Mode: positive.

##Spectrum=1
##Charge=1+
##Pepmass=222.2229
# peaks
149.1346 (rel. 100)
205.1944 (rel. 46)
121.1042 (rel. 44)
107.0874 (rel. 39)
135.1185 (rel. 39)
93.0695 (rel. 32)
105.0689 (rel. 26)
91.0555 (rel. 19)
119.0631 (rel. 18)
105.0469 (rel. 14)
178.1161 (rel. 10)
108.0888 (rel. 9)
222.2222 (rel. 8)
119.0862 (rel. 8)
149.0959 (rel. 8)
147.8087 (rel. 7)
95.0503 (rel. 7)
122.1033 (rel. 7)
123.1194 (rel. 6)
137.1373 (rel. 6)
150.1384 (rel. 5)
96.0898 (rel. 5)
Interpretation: Composition C15H28N+; not identified further. It comes off at 3.0 min.

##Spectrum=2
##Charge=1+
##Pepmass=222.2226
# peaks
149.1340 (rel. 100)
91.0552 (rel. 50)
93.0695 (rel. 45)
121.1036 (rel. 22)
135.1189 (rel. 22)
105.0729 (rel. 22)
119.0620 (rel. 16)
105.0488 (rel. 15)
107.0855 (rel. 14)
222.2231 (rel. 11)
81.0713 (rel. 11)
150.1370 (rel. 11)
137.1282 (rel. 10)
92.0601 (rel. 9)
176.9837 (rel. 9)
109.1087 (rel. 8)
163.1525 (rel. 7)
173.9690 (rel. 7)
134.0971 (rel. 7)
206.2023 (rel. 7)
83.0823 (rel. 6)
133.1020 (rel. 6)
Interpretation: Composition C15H28N+; not identified further. It comes off at 3.0 min.

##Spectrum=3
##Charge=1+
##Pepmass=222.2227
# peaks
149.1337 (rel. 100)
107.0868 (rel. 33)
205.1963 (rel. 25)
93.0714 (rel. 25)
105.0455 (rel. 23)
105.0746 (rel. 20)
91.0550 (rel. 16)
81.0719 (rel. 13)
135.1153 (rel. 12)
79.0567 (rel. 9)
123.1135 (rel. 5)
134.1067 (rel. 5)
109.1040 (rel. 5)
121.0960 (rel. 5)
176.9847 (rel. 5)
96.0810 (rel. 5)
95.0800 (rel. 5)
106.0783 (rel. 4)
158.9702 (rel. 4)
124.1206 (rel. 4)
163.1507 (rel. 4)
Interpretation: Fragment formulas: 205.1963 C15H25+, 149.1337 C11H17+, 107.0868 C8H11+, 93.0714 C7H9+. Composition C15H28N+; not identified further. It comes off at 3.0 min.

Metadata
Acquired on: Maxis II HD
Sample: material: eicosanoid lipid standards; run type: standard
Study: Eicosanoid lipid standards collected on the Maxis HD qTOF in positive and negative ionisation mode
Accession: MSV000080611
